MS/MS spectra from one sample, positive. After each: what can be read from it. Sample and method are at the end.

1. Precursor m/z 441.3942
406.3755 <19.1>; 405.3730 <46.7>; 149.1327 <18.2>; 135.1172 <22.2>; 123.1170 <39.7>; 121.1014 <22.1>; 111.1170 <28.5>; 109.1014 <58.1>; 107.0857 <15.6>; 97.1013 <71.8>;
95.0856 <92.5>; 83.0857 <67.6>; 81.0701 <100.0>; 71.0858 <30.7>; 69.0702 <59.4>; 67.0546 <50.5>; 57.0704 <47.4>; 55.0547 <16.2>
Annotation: Ion C27H53O4+, likely [M+H]+ of C27H52O4; structure open. Estimated probability 0.95. RT 421 s.
Peak assignments: 405.3730 = C27H49O2+ | 149.1327 = C11H17+ | 135.1172 = C10H15+ | 123.1170 = C9H15+ | 121.1014 = C9H13+ | 111.1170 = C8H15+ | 109.1014 = C8H13+ | 107.0857 = C8H11+ | 97.1013 = C7H13+ | 95.0856 = C7H11+ | 83.0857 = C6H11+ | 81.0701 = C6H9+ | 71.0858 = C5H11+ | 69.0702 = C5H9+ | 67.0546 = C5H7+ | 57.0704 = C4H9+ | 55.0547 = C4H7+

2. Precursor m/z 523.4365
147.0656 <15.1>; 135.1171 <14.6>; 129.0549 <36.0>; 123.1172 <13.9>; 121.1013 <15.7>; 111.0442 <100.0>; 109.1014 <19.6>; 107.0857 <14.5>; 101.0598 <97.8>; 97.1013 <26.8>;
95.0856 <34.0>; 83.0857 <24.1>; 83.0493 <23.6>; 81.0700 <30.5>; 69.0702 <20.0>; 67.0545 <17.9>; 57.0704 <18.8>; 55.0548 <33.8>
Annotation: Formula only (level 4): C32H58O5, [M+H]+. RT 426 s.
Peak assignments: 147.0656 = C6H11O4+ | 135.1171 = C10H15+ | 129.0549 = C6H9O3+ | 123.1172 = C9H15+ | 121.1013 = C9H13+ | 111.0442 = C6H7O2+ | 109.1014 = C8H13+ | 107.0857 = C8H11+ | 101.0598 = C5H9O2+ | 97.1013 = C7H13+ | 95.0856 = C7H11+ | 83.0857 = C6H11+ | 83.0493 = C5H7O+ | 81.0700 = C6H9+ | 69.0702 = C5H9+ | 67.0545 = C5H7+ | 57.0704 = C4H9+ | 55.0548 = C4H7+

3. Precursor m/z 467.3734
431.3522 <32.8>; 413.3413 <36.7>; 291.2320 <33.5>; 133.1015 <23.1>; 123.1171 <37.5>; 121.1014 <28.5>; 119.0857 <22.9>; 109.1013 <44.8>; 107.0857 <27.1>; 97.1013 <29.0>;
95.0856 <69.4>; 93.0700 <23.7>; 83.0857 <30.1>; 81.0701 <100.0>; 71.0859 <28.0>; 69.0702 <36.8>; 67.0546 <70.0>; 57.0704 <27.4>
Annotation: Ion formula C28H51O5+; adduct and structure open. Estimated probability 0.99. RT 394 s.
Peak assignments: 431.3522 = C28H47O3+ | 413.3413 = C28H45O2+ | 291.2320 = C19H31O2+ | 133.1015 = C10H13+ | 123.1171 = C9H15+ | 121.1014 = C9H13+ | 119.0857 = C9H11+ | 109.1013 = C8H13+ | 107.0857 = C8H11+ | 97.1013 = C7H13+ | 95.0856 = C7H11+ | 93.0700 = C7H9+ | 83.0857 = C6H11+ | 81.0701 = C6H9+ | 71.0859 = C5H11+ | 69.0702 = C5H9+ | 67.0546 = C5H7+ | 57.0704 = C4H9+

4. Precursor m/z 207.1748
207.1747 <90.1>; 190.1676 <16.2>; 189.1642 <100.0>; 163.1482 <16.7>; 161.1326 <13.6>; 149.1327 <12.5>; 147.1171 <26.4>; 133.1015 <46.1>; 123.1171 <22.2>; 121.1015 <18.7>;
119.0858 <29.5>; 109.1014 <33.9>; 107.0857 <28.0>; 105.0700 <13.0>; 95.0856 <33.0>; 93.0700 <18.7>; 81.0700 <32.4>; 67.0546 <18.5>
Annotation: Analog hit: b-Caryophyllene oxide | C=C1CCC2OC2(C)CCC2C1CC2(C)C | [M+H]+ | delta -14.0157 | -CH2. That gives C14H22O ([M+H]+). Reads as one CH2 fewer (demethylated form or lower homolog). The formula is firmer than the structure. RT 416 s.
Peak assignments: 207.1747 = precursor | 189.1642 = C14H21+ | 163.1482 = C12H19+ | 161.1326 = C12H17+ | 149.1327 = C11H17+ | 147.1171 = C11H15+ | 133.1015 = C10H13+ | 123.1171 = C9H15+ | 121.1015 = C9H13+ | 119.0858 = C9H11+ | 109.1014 = C8H13+ | 107.0857 = C8H11+ | 105.0700 = C8H9+ | 95.0856 = C7H11+ | 93.0700 = C7H9+ | 81.0700 = C6H9+ | 67.0546 = C5H7+

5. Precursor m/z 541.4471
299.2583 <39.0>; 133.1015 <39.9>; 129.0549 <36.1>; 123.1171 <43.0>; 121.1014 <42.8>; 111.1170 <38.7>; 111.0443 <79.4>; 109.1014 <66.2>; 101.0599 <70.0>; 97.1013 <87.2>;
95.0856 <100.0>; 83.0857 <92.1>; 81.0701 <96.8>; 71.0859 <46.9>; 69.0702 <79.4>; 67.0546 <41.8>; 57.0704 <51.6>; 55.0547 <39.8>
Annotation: Best ion formula, uncertain: C32H61O6+. Another ion of the same compound would help confirm this. Estimated probability 0.89. RT 422 s.
Peak assignments: 299.2583 = C18H35O3+ | 133.1015 = C10H13+ | 129.0549 = C6H9O3+ | 123.1171 = C9H15+ | 121.1014 = C9H13+ | 111.1170 = C8H15+ | 111.0443 = C6H7O2+ | 109.1014 = C8H13+ | 101.0599 = C5H9O2+ | 97.1013 = C7H13+ | 95.0856 = C7H11+ | 83.0857 = C6H11+ | 81.0701 = C6H9+ | 71.0859 = C5H11+ | 69.0702 = C5H9+ | 67.0546 = C5H7+ | 57.0704 = C4H9+ | 55.0547 = C4H7+

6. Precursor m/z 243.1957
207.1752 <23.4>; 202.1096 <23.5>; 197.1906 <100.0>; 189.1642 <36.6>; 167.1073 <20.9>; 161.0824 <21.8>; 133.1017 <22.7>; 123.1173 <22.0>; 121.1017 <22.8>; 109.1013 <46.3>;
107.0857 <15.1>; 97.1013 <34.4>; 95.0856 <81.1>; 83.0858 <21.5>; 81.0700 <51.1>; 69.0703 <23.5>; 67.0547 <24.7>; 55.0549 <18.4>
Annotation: Ion C14H27O3+, likely [M+H]+ of C14H26O3; structure open. Estimated probability 0.86. RT 426 s.
Peak assignments: 207.1752 = C14H23O+ | 197.1906 = C13H25O+ | 189.1642 = C14H21+ | 133.1017 = C10H13+ | 123.1173 = C9H15+ | 121.1017 = C9H13+ | 109.1013 = C8H13+ | 107.0857 = C8H11+ | 97.1013 = C7H13+ | 95.0856 = C7H11+ | 83.0858 = C6H11+ | 81.0700 = C6H9+ | 69.0703 = C5H9+ | 67.0547 = C5H7+ | 55.0549 = C4H7+

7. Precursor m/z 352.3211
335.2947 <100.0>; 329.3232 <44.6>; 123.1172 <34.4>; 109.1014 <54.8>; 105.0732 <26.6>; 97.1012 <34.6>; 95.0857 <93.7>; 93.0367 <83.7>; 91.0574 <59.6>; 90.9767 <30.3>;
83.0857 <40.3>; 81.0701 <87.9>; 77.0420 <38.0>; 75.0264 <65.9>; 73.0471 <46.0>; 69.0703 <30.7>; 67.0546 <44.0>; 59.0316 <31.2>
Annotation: Ion formula C22H42NO2+; adduct and structure open. Estimated probability 0.93. RT 381 s.
Peak assignments: 335.2947 = C22H39O2+ | 123.1172 = C9H15+ | 109.1014 = C8H13+ | 97.1012 = C7H13+ | 95.0857 = C7H11+ | 83.0857 = C6H11+ | 81.0701 = C6H9+ | 69.0703 = C5H9+ | 67.0546 = C5H7+

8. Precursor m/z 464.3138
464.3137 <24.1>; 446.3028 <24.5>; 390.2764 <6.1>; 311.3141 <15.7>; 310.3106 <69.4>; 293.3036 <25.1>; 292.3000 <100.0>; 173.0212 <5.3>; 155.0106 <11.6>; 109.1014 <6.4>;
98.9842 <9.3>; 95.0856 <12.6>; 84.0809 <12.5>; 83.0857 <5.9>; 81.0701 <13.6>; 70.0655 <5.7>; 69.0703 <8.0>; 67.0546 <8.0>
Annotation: Ion C23H47NO6P+, likely [M+H]+ of C23H46NO6P; structure open. Likely class: Glycerophospholipids. Estimated probability 0.97. RT 327 s.
Ranked candidates for C23H46NO6P [M+H]+: CCCCCC=CCC=CCCCCCCCCNCCOP(=O)(O)OCC(O)CO (in silico), p=0.13 | none of these, p=0.87
Peak assignments: 464.3137 = precursor | 446.3028 = C23H45NO5P+ | 390.2764 = C20H41NO4P+ | 310.3106 = C20H40NO+ | 292.3000 = C20H38N+ | 173.0212 = C3H10O6P+ | 155.0106 = C3H8O5P+ | 109.1014 = C8H13+ | 98.9842 = H4O4P+ | 95.0856 = C7H11+ | 84.0809 = C5H10N+ | 83.0857 = C6H11+ | 81.0701 = C6H9+ | 70.0655 = C4H8N+ | 69.0703 = C5H9+ | 67.0546 = C5H7+

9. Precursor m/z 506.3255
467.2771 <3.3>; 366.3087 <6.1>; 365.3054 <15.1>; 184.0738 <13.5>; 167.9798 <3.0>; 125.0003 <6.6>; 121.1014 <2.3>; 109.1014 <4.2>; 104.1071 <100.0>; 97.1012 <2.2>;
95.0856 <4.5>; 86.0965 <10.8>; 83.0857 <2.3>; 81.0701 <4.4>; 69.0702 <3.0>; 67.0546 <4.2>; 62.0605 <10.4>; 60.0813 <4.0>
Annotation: Ion formula C25H49NO7P+; adduct and structure open. Likely class: Glycerophospholipids. Estimated probability 1.00. RT 327 s.
Peak assignments: 365.3054 = C23H41O3+ | 184.0738 = C5H15NO4P+ | 125.0003 = C2H6O4P+ | 109.1014 = C8H13+ | 104.1071 = C5H14NO+ | 95.0856 = C7H11+ | 86.0965 = C5H12N+ | 81.0701 = C6H9+ | 67.0546 = C5H7+ | 62.0605 = C2H8NO+ | 60.0813 = C3H10N+

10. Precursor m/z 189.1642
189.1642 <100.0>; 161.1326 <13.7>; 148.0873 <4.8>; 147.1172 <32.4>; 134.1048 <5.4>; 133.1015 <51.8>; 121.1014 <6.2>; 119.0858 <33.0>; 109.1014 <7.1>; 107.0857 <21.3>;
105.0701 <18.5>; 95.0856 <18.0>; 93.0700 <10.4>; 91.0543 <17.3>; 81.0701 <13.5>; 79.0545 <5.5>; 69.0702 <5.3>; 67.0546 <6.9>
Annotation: Ion formula C14H21+; adduct and structure open. Estimated probability 1.00. RT 417 s.
Peak assignments: 189.1642 = precursor | 161.1326 = C12H17+ | 147.1172 = C11H15+ | 133.1015 = C10H13+ | 121.1014 = C9H13+ | 119.0858 = C9H11+ | 109.1014 = C8H13+ | 107.0857 = C8H11+ | 105.0701 = C8H9+ | 95.0856 = C7H11+ | 93.0700 = C7H9+ | 91.0543 = C7H7+ | 81.0701 = C6H9+ | 79.0545 = C6H7+ | 69.0702 = C5H9+ | 67.0546 = C5H7+

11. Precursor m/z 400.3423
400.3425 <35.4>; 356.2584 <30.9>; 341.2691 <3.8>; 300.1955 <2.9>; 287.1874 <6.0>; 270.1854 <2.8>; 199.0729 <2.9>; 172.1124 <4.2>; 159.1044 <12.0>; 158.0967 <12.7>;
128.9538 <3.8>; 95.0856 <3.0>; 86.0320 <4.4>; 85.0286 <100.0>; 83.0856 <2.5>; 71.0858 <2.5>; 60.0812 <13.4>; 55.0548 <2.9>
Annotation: Level 3: CAR 16:0 | C23H45NO4 | [M+H]+. RT 336 s.
Peak assignments: 400.3425 = precursor | 172.1124 = C12H14N+ | 159.1044 = C11H13N+• | 158.0967 = C11H12N+ | 85.0286 = C4H5O2+ | 60.0812 = C3H10N+

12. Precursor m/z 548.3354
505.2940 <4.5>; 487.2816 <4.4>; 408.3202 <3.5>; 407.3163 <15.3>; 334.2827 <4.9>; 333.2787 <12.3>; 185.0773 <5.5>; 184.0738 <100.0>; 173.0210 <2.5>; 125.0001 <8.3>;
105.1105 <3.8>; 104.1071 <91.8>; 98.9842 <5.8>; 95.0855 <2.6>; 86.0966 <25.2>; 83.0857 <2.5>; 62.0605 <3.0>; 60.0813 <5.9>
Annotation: Ion formula C27H51NO8P+; adduct and structure open. Likely class: Glycerophospholipids. Estimated probability 0.99. RT 331 s.
Peak assignments: 505.2940 = C25H46O8P+ | 487.2816 = C25H44O7P+ | 407.3163 = C25H43O4+ | 333.2787 = C22H37O2+ | 184.0738 = C5H15NO4P+ | 125.0001 = C2H6O4P+ | 104.1071 = C5H14NO+ | 98.9842 = H4O4P+ | 86.0966 = C5H12N+ | 60.0813 = C3H10N+

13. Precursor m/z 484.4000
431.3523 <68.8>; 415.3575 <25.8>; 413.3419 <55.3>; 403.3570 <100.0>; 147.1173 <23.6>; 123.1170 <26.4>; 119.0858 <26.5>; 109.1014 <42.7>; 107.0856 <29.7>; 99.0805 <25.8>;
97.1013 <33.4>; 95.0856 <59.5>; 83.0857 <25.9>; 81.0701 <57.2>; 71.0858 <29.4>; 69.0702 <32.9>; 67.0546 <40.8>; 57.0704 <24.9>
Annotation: Ion formula C28H54NO5+; adduct and structure open. Estimated probability 0.91. RT 387 s.
Peak assignments: 431.3523 = C28H47O3+ | 413.3419 = C28H45O2+ | 403.3570 = C27H47O2+ | 147.1173 = C11H15+ | 123.1170 = C9H15+ | 119.0858 = C9H11+ | 109.1014 = C8H13+ | 107.0856 = C8H11+ | 99.0805 = C6H11O+ | 97.1013 = C7H13+ | 95.0856 = C7H11+ | 83.0857 = C6H11+ | 81.0701 = C6H9+ | 71.0858 = C5H11+ | 69.0702 = C5H9+ | 67.0546 = C5H7+ | 57.0704 = C4H9+

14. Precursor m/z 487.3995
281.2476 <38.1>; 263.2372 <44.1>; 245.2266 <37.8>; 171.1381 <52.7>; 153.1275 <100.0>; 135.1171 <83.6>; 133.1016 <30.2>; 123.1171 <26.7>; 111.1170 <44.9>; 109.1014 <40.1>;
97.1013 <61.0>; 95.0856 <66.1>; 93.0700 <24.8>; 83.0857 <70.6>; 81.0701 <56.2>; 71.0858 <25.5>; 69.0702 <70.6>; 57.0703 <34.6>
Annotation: Ion C28H55O6+, likely [M+H]+ of C28H54O6; structure open. Estimated probability 0.97. RT 391 s.
Ranked candidates for C28H54O6 [M+H]+: CCCCCCCCC(O)C(CCCCCCCC(=O)O)OC(=O)CC(C)CCCC(C)(C)O, p=0.14 | CCCCCCCCC(OC(=O)CC(C)CCCC(C)(C)O)C(O)CCCCCCCC(=O)O, p=0.08 | none of these, p=0.78
Peak assignments: 281.2476 = C18H33O2+ | 263.2372 = C18H31O+ | 245.2266 = C18H29+ | 171.1381 = C10H19O2+ | 153.1275 = C10H17O+ | 135.1171 = C10H15+ | 133.1016 = C10H13+ | 123.1171 = C9H15+ | 111.1170 = C8H15+ | 109.1014 = C8H13+ | 97.1013 = C7H13+ | 95.0856 = C7H11+ | 93.0700 = C7H9+ | 83.0857 = C6H11+ | 81.0701 = C6H9+ | 71.0858 = C5H11+ | 69.0702 = C5H9+ | 57.0703 = C4H9+

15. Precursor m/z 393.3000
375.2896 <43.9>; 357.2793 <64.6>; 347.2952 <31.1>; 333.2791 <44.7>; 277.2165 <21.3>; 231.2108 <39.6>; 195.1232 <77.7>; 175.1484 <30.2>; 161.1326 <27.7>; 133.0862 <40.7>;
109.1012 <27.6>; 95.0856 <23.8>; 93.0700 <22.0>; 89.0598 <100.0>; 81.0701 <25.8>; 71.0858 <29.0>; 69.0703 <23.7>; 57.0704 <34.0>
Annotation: Ion formula C24H41O4+; adduct and structure open. Estimated probability 0.99. RT 380 s.
Peak assignments: 375.2896 = C24H39O3+ | 357.2793 = C24H37O2+ | 347.2952 = C23H39O2+ | 333.2791 = C22H37O2+ | 277.2165 = C18H29O2+ | 231.2108 = C17H27+ | 175.1484 = C13H19+ | 161.1326 = C12H17+ | 109.1012 = C8H13+ | 95.0856 = C7H11+ | 93.0700 = C7H9+ | 81.0701 = C6H9+ | 71.0858 = C5H11+ | 69.0703 = C5H9+ | 57.0704 = C4H9+

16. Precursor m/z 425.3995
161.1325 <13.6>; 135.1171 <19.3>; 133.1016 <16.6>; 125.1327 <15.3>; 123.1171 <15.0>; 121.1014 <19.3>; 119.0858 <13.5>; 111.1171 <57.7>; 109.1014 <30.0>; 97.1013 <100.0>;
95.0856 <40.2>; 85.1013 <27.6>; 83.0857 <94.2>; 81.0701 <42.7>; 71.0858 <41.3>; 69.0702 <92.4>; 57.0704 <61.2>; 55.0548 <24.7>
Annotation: Ion C27H53O3+, likely [M+H]+ of C27H52O3; structure open. Estimated probability 0.78. RT 435 s.
Peak assignments: 161.1325 = C12H17+ | 135.1171 = C10H15+ | 133.1016 = C10H13+ | 125.1327 = C9H17+ | 123.1171 = C9H15+ | 121.1014 = C9H13+ | 119.0858 = C9H11+ | 111.1171 = C8H15+ | 109.1014 = C8H13+ | 97.1013 = C7H13+ | 95.0856 = C7H11+ | 85.1013 = C6H13+ | 83.0857 = C6H11+ | 81.0701 = C6H9+ | 71.0858 = C5H11+ | 69.0702 = C5H9+ | 57.0704 = C4H9+ | 55.0548 = C4H7+

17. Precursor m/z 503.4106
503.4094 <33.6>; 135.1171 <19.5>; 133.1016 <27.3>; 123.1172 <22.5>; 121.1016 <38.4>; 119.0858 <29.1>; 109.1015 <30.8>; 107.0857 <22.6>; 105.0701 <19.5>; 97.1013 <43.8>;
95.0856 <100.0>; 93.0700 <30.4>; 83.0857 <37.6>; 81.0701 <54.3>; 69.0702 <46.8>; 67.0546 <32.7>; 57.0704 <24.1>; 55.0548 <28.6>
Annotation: Ion formula C32H55O4+; adduct and structure open. Estimated probability 0.99. RT 413 s.
Peak assignments: 503.4094 = precursor | 135.1171 = C10H15+ | 133.1016 = C10H13+ | 123.1172 = C9H15+ | 121.1016 = C9H13+ | 119.0858 = C9H11+ | 109.1015 = C8H13+ | 107.0857 = C8H11+ | 105.0701 = C8H9+ | 97.1013 = C7H13+ | 95.0856 = C7H11+ | 93.0700 = C7H9+ | 83.0857 = C6H11+ | 81.0701 = C6H9+ | 69.0702 = C5H9+ | 67.0546 = C5H7+ | 57.0704 = C4H9+ | 55.0548 = C4H7+

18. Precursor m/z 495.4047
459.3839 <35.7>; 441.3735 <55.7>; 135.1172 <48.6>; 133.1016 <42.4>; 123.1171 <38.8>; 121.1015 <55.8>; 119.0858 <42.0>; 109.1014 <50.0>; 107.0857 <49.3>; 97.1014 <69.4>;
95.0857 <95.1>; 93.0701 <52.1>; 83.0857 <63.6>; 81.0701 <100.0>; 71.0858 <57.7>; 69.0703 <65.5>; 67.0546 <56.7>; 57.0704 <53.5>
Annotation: The ion is best explained as C30H55O5+. RT 420 s.
Peak assignments: 459.3839 = C30H51O3+ | 441.3735 = C30H49O2+ | 135.1172 = C10H15+ | 133.1016 = C10H13+ | 123.1171 = C9H15+ | 121.1015 = C9H13+ | 119.0858 = C9H11+ | 109.1014 = C8H13+ | 107.0857 = C8H11+ | 97.1014 = C7H13+ | 95.0857 = C7H11+ | 93.0701 = C7H9+ | 83.0857 = C6H11+ | 81.0701 = C6H9+ | 71.0858 = C5H11+ | 69.0703 = C5H9+ | 67.0546 = C5H7+ | 57.0704 = C4H9+

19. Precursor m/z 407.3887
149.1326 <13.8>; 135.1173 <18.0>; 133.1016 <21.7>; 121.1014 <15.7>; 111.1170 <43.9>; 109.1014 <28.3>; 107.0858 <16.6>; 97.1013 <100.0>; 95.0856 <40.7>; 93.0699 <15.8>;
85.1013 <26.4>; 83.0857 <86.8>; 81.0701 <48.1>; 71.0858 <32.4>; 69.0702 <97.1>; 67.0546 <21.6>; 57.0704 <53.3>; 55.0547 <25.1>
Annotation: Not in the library, but it fragments like FA 22:1 offset by +68.0626 = +C5H8. That gives C27H50O2 ([M+H]+). Treat the relationship as a lead only. RT 434 s.
Peak assignments: 149.1326 = C11H17+ | 135.1173 = C10H15+ | 121.1014 = C9H13+ | 111.1170 = C8H15+ | 109.1014 = C8H13+ | 107.0858 = C8H11+ | 97.1013 = C7H13+ | 95.0856 = C7H11+ | 93.0699 = C7H9+ | 85.1013 = C6H13+ | 83.0857 = C6H11+ | 81.0701 = C6H9+ | 71.0858 = C5H11+ | 69.0702 = C5H9+ | 67.0546 = C5H7+ | 57.0704 = C4H9+ | 55.0547 = C4H7+

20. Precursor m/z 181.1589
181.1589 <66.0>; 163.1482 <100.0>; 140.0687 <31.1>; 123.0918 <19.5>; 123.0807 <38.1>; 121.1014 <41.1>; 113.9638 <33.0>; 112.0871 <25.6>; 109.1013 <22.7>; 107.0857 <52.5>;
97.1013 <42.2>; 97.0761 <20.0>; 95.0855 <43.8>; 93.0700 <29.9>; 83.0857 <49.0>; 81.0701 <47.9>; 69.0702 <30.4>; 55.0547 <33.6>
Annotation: Precursor ion composition C12H21O+; no structure assigned. RT 439 s.
Peak assignments: 181.1589 = precursor | 163.1482 = C12H19+ | 123.0807 = C8H11O+ | 121.1014 = C9H13+ | 109.1013 = C8H13+ | 107.0857 = C8H11+ | 97.1013 = C7H13+ | 95.0855 = C7H11+ | 93.0700 = C7H9+ | 83.0857 = C6H11+ | 81.0701 = C6H9+ | 69.0702 = C5H9+ | 55.0547 = C4H7+

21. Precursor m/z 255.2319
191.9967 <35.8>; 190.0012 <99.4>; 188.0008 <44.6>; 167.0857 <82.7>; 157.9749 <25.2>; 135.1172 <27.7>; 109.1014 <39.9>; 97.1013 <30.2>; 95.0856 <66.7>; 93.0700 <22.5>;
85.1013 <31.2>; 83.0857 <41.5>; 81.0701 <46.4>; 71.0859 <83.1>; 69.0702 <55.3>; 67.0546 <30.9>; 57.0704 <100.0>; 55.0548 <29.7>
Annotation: Ion formula C16H31O2+; adduct and structure open. Estimated probability 1.00. RT 389 s.
Peak assignments: 135.1172 = C10H15+ | 109.1014 = C8H13+ | 97.1013 = C7H13+ | 95.0856 = C7H11+ | 93.0700 = C7H9+ | 85.1013 = C6H13+ | 83.0857 = C6H11+ | 81.0701 = C6H9+ | 71.0859 = C5H11+ | 69.0702 = C5H9+ | 67.0546 = C5H7+ | 57.0704 = C4H9+ | 55.0548 = C4H7+

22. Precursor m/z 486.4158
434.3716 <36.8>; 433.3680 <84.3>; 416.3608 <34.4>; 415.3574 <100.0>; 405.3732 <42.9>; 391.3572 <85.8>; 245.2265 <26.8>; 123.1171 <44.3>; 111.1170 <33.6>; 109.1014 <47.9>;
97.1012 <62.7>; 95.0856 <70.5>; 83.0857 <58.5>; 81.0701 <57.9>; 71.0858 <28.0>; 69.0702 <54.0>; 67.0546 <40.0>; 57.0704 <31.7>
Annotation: Ion C28H56NO5+, likely [M+NH4]+ of C28H52O5; structure open. Estimated probability 0.95. RT 422 s.
Peak assignments: 433.3680 = C28H49O3+ | 415.3574 = C28H47O2+ | 405.3732 = C27H49O2+ | 391.3572 = C26H47O2+ | 245.2265 = C18H29+ | 123.1171 = C9H15+ | 111.1170 = C8H15+ | 109.1014 = C8H13+ | 97.1012 = C7H13+ | 95.0856 = C7H11+ | 83.0857 = C6H11+ | 81.0701 = C6H9+ | 71.0858 = C5H11+ | 69.0702 = C5H9+ | 67.0546 = C5H7+ | 57.0704 = C4H9+

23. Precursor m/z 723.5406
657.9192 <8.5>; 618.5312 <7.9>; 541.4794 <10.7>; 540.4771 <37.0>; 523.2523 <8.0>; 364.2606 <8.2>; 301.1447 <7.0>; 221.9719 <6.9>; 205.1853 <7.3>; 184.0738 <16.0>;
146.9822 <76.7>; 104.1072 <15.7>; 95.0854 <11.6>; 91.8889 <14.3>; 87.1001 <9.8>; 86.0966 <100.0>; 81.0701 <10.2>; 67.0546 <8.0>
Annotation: Ion C39H77N2NaO6P+, likely [M+Na]+ of C39H77N2O6P; structure open. Likely class: Sphingolipids. Estimated probability 0.91. RT 415 s.
Peak assignments: 146.9822 = C2H5NaO4P+ | 104.1072 = C5H14NO+ | 95.0854 = C7H11+ | 86.0966 = C5H12N+ | 81.0701 = C6H9+ | 67.0546 = C5H7+

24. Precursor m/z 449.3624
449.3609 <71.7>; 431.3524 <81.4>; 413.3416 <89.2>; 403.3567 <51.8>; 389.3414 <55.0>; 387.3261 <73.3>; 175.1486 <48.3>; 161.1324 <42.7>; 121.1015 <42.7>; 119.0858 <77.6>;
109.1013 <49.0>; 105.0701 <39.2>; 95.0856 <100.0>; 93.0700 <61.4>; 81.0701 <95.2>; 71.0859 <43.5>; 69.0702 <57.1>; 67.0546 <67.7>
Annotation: Ion formula C28H49O4+; adduct and structure open. Estimated probability 1.00. RT 376 s.
Peak assignments: 449.3609 = precursor | 431.3524 = C28H47O3+ | 413.3416 = C28H45O2+ | 403.3567 = C27H47O2+ | 389.3414 = C26H45O2+ | 387.3261 = C26H43O2+ | 175.1486 = C13H19+ | 161.1324 = C12H17+ | 121.1015 = C9H13+ | 119.0858 = C9H11+ | 109.1013 = C8H13+ | 105.0701 = C8H9+ | 95.0856 = C7H11+ | 93.0700 = C7H9+ | 81.0701 = C6H9+ | 71.0859 = C5H11+ | 69.0702 = C5H9+ | 67.0546 = C5H7+

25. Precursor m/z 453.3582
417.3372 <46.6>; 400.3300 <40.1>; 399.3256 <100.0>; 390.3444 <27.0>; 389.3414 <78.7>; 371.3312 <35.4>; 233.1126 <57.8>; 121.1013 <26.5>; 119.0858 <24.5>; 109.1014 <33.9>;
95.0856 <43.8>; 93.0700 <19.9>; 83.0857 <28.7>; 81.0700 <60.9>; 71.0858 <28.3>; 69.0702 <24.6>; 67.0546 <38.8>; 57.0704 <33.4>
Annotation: Best ion formula, uncertain: C27H49O5+. Estimated probability 0.88. RT 380 s.
Peak assignments: 417.3372 = C27H45O3+ | 399.3256 = C27H43O2+ | 389.3414 = C26H45O2+ | 371.3312 = C26H43O+ | 121.1013 = C9H13+ | 119.0858 = C9H11+ | 109.1014 = C8H13+ | 95.0856 = C7H11+ | 93.0700 = C7H9+ | 83.0857 = C6H11+ | 81.0700 = C6H9+ | 71.0858 = C5H11+ | 69.0702 = C5H9+ | 67.0546 = C5H7+ | 57.0704 = C4H9+

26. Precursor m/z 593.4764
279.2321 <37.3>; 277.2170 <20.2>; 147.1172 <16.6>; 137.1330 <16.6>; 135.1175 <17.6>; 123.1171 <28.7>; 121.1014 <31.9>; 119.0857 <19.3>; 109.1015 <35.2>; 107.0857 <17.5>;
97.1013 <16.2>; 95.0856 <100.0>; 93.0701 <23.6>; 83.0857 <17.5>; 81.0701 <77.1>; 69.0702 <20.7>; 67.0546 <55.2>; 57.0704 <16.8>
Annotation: Ion formula C36H65O6+; adduct and structure open. Estimated probability 0.99. RT 421 s.
Peak assignments: 279.2321 = C18H31O2+ | 277.2170 = C18H29O2+ | 147.1172 = C11H15+ | 137.1330 = C10H17+ | 135.1175 = C10H15+ | 123.1171 = C9H15+ | 121.1014 = C9H13+ | 119.0857 = C9H11+ | 109.1015 = C8H13+ | 107.0857 = C8H11+ | 97.1013 = C7H13+ | 95.0856 = C7H11+ | 93.0701 = C7H9+ | 83.0857 = C6H11+ | 81.0701 = C6H9+ | 69.0702 = C5H9+ | 67.0546 = C5H7+ | 57.0704 = C4H9+

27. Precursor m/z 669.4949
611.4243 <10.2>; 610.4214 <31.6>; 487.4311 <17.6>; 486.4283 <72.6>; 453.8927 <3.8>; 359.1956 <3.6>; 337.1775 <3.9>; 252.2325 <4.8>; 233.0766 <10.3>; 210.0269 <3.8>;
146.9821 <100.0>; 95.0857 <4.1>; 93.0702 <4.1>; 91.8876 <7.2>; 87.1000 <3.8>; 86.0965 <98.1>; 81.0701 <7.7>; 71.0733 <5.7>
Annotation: Ion C35H71N2NaO6P+, likely [M+Na]+ of C35H71N2O6P; structure open. Estimated probability 0.94. RT 419 s.
Peak assignments: 610.4214 = C32H62NNaO6P+ | 486.4283 = C30H57NNaO2+ | 252.2325 = C16H30NO+ | 146.9821 = C2H5NaO4P+ | 95.0857 = C7H11+ | 93.0702 = C7H9+ | 86.0965 = C5H12N+ | 81.0701 = C6H9+

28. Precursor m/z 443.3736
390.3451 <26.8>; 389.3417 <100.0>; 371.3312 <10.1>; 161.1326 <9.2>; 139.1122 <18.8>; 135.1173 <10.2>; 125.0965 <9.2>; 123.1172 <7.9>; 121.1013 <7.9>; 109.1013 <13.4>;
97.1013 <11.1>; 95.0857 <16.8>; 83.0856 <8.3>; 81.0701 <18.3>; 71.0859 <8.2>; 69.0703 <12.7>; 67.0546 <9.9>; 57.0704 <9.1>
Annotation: Best ion formula, uncertain: C26H51O5+. Estimated probability 0.54. RT 377 s.
Peak assignments: 389.3417 = C26H45O2+ | 371.3312 = C26H43O+ | 161.1326 = C12H17+ | 139.1122 = C9H15O+ | 135.1173 = C10H15+ | 125.0965 = C8H13O+ | 123.1172 = C9H15+ | 121.1013 = C9H13+ | 109.1013 = C8H13+ | 97.1013 = C7H13+ | 95.0857 = C7H11+ | 83.0856 = C6H11+ | 81.0701 = C6H9+ | 71.0859 = C5H11+ | 69.0703 = C5H9+ | 67.0546 = C5H7+ | 57.0704 = C4H9+

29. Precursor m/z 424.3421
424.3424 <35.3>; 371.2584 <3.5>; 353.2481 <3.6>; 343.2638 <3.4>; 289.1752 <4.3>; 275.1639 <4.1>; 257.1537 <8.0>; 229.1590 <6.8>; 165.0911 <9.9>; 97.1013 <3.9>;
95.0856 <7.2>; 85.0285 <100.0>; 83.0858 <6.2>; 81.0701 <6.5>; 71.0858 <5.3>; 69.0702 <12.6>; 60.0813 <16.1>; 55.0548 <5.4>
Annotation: Ion formula C25H46NO4+; adduct and structure open. Estimated probability 1.00. RT 323 s.
Peak assignments: 424.3424 = precursor | 229.1590 = C16H21O+ | 165.0911 = C10H13O2+ | 95.0856 = C7H11+ | 85.0285 = C4H5O2+ | 83.0858 = C6H11+ | 81.0701 = C6H9+ | 71.0858 = C5H11+ | 69.0702 = C5H9+ | 60.0813 = C3H10N+ | 55.0548 = C4H7+

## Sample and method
Source: Homo sapiens
Acquired on: Q Exactive
Study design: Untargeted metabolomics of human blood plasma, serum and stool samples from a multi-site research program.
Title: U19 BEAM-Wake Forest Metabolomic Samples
Keywords: Serum, Plasma, Fecal
